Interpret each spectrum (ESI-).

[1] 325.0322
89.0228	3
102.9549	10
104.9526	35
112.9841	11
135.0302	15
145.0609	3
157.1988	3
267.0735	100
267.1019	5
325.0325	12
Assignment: The ion is C10H11ClN4NaO5-. Another ion of the same compound would help confirm this. Retention 0.8 min. Collision energy 25.
Fragment ions: 325.0325 C10H11ClN4NaO5- precursor; 267.0735 C10H11N4O5- loss of ClNa; 135.0302 C4H7O5-

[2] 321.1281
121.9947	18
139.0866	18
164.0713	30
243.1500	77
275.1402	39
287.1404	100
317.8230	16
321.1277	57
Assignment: Formula C16H22N2O3S ([M-H]-), rings plus double bonds: 7. No structure assigned. Retention 0.9 min. Collision energy 25.
Fragment ions: 321.1277 C16H21N2O3S- precursor; 287.1404 C16H19N2O3- loss of H2S; 275.1402 C15H19N2O3- loss of CH2S; 243.1500 C15H19N2O- loss of CH2O2S; 164.0713 C9H10NO2-

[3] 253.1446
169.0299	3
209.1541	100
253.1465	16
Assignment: The ion is C14H21O4-. Retention 1.0 min. Collision energy 25.
Fragment ions: 253.1465 C14H21O4- precursor; 209.1541 C13H21O2- loss of CO2

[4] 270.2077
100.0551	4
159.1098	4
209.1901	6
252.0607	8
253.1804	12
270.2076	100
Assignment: The ion is C15H28NO3-. Retention 1.0 min. Collision energy 25.
Fragment ions: 270.2076 C15H28NO3- precursor; 253.1804 C15H25O3- loss of NH3; 209.1901 C14H25O- loss of CH3NO2

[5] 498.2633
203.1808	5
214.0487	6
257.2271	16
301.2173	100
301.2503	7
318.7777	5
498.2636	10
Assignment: [M-H]- of LPE 20:5, C25H42NO7P (rule-based lipid annotation). Retention 1.2 min. Collision energy 25.
Fragment ions: 498.2636 C25H41NO7P- precursor; 301.2173 C20H29O2-; 257.2271 C19H29-; 214.0487 C5H13NO6P-; 203.1808 C15H23-

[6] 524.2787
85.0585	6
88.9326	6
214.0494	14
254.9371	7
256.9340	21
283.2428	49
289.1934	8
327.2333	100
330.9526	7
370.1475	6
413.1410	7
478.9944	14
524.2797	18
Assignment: Fragments are those of a lysophosphatidylethanolamine. Mass fits LPE 22:6, C27H44NO7P, as [M-H]-. Retention 1.4 min. Collision energy 25.
Fragment ions: 524.2797 C27H43NO7P- precursor; 327.2333 C22H31O2-; 289.1934 C15H30O3P-; 283.2428 C21H31-; 214.0494 C5H13NO6P-

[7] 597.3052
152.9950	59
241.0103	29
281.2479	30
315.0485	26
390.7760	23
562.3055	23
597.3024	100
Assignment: The ion is C27H50O12P-. Class: Glycerophospholipids. Retention 1.4 min. Collision energy 25.
Fragment ions: 597.3024 C27H50O12P- precursor; 315.0485 C9H16O10P-; 281.2479 C18H33O2-; 152.9950 C3H6O5P-

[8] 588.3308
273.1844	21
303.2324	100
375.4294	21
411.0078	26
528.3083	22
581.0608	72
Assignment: Lipid: LPC 20:4 (C28H50NO7P, [M+HCOO]-). Double-bond position and branching are not determined. Retention 1.4 min. Collision energy 25.
Fragment ions: 528.3083 C27H47NO7P- loss of C2H4O2; 303.2324 C20H31O2-

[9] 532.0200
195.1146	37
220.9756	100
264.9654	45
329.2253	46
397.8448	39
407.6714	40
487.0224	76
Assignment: Not annotated. Retention 1.4 min. Collision energy 25.

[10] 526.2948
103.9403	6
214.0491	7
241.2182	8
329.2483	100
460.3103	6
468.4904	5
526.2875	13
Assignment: Lipid: LPE 22:5 (C27H46NO7P, [M-H]-). Retention 1.5 min. Collision energy 25.
Fragment ions: 526.2875 C27H45NO7P- precursor; 329.2483 C22H33O2-; 241.2182 C15H29O2-; 214.0491 C5H13NO6P-

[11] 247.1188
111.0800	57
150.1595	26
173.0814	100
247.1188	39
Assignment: The ion is C11H19O6-. Retention 1.7 min. Collision energy 25.
Fragment ions: 247.1188 C11H19O6- precursor; 173.0814 C8H13O4- loss of C3H6O2

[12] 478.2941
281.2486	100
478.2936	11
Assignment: lysophosphatidylethanolamine; LPE 18:1; C23H46NO7P; [M-H]-. Double-bond position and branching are not determined. Retention 1.8 min. Collision energy 25.
Fragment ions: 478.2936 C23H45NO7P- precursor; 281.2486 C18H33O2-

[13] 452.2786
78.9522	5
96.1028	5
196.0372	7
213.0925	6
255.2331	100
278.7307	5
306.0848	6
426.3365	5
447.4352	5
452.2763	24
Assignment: [M-H]- of LPE 16:0, C21H44NO7P (rule-based lipid annotation). The spectrum gives chain length, not branching or attachment site. Retention 1.9 min. Collision energy 25.
Fragment ions: 452.2763 C21H43NO7P- precursor; 255.2331 C16H31O2-; 213.0925 C14H13O2-; 196.0372 C5H11NO5P-

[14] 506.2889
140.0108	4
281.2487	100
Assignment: Ion C24H45NO8P-, likely [M-H]- of C24H46NO8P; structure open. Class: Glycerophospholipids. Retention 1.9 min. Collision energy 25.
Candidates for C24H46NO8P [M-H]-, with the chance of each: 15% CCCCCCCCC=CCCCCCCCC(=O)OCC(COP(=O)(O)OCCN)OC=O (in silico); 8% CCCCCCCCC=CCCCCCCCC(=O)OC(COC=O)COP(=O)(O)OCCN (in silico); 77% none of these
Fragment ions: 281.2487 C18H33O2-

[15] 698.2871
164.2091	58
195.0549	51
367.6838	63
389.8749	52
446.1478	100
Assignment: No annotation. Retention 2.0 min. Collision energy 25.

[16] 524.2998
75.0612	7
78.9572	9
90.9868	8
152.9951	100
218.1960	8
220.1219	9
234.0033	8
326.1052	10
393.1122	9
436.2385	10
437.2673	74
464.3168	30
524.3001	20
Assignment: The ion is C24H47NO9P-. Retention 2.0 min. Collision energy 25.
Fragment ions: 524.3001 C24H47NO9P- precursor; 437.2673 C21H42O7P- loss of C3H5NO2; 436.2385 C24H37O5P-•; 152.9951 C3H6O5P-

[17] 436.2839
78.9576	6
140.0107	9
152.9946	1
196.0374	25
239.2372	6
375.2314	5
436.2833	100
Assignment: The ion is C21H43NO6P-. Retention 2.1 min. Collision energy 25.
Fragment ions: 436.2833 C21H43NO6P- precursor; 375.2314 C19H36O5P- loss of C2H7NO; 239.2372 C16H31O-; 196.0374 C5H11NO5P-

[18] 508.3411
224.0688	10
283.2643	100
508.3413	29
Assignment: The ion is C25H51NO7P-. Retention 2.5 min. Collision energy 25.
Fragment ions: 508.3413 C25H51NO7P- precursor; 283.2643 C18H35O2-; 224.0688 C7H15NO5P-

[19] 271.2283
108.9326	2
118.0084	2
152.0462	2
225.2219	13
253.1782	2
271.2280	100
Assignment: The ion is C16H31O3-. Retention 2.5 min. Collision energy 25.
Fragment ions: 271.2280 C16H31O3- precursor; 225.2219 C15H29O- loss of CH2O2

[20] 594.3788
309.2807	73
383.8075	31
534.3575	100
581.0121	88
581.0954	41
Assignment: lysophosphatidylcholine; LPC 20:1; C28H56NO7P; [M+HCOO]-. Retention 2.6 min. Collision energy 25.
Fragment ions: 534.3575 C27H53NO7P- loss of C2H4O2; 309.2807 C20H37O2-

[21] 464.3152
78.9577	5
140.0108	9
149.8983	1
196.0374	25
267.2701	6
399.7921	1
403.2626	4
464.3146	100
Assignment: The ion is C23H47NO6P-. Class: Glycerophospholipids. Retention 3.1 min. Collision energy 25.
Fragment ions: 464.3146 C23H47NO6P- precursor; 403.2626 C21H40O5P- loss of C2H7NO; 267.2701 C18H35O-; 196.0374 C5H11NO5P-

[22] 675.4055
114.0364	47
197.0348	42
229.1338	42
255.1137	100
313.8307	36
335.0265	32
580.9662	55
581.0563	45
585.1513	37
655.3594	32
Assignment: No confident match or formula. Retention 4.1 min. Collision energy 25.

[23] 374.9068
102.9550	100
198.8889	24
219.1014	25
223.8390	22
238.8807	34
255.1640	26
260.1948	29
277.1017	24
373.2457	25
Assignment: Unassigned. Retention 4.4 min. Collision energy 25.

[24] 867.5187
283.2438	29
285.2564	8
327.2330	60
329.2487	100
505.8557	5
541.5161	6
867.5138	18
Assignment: Ion C50H76O10P-, likely [M-H]- of C50H77O10P; structure open. Class: Glycerophospholipids. Retention 5.7 min. Collision energy 25.
Fragment ions: 867.5138 C50H76O10P- precursor; 329.2487 C22H33O2-; 327.2330 C22H31O2-; 283.2438 C21H31-

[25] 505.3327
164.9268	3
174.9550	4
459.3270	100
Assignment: The ion is C33H45O4-. Retention 5.9 min. Collision energy 25.
Fragment ions: 459.3270 C32H43O2- loss of CH2O2

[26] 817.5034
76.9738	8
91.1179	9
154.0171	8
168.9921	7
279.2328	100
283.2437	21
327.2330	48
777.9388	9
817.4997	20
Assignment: Ion C46H74O10P-, likely [M-H]- of C46H75O10P; structure open. Retention 5.9 min. Collision energy 25.
Fragment ions: 817.4997 C46H74O10P- precursor; 327.2330 C22H31O2-; 283.2437 C21H31-; 279.2328 C18H31O2-

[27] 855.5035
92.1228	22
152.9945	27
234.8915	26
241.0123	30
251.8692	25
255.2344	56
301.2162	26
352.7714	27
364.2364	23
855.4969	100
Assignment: Lipid: PI 16:0_20:5 (C45H77O13P, [M-H]-). Chain lengths come from the fragments; sn-positions and double-bond positions are open. Retention 6.4 min. Collision energy 25.
Fragment ions: 855.4969 C45H76O13P- precursor; 241.0123 C6H10O8P-

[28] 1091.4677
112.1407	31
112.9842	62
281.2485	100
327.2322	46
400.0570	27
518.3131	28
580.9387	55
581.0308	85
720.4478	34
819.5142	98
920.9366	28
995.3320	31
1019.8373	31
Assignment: Not annotated. Retention 6.6 min. Collision energy 25.

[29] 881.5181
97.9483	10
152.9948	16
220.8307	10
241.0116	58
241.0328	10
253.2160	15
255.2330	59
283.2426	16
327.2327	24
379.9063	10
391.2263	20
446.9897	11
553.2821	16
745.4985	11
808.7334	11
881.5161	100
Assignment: phosphatidylinositol; PI 16:0_22:6; C47H79O13P; [M-H]-. Retention 6.8 min. Collision energy 25.
Fragment ions: 881.5161 C47H78O13P- precursor; 391.2263 C19H36O6P-; 327.2327 C22H31O2-; 283.2426 C21H31-; 255.2330 C16H31O2-; 241.0116 C6H10O8P-

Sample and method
Acquired on: Thermo Q Exactive Orbitrap
Sample metadata: run type: pooled QC; method: negative ion mode; sample source: Renal cancer cells (RCC4) Factor Value[Ion; chromatography: Reversed phase; ACQUITY UPLC CSH C18 (150 x 2.1mm,1.7um); material: Renal cancer cells (RCC4)
Dataset: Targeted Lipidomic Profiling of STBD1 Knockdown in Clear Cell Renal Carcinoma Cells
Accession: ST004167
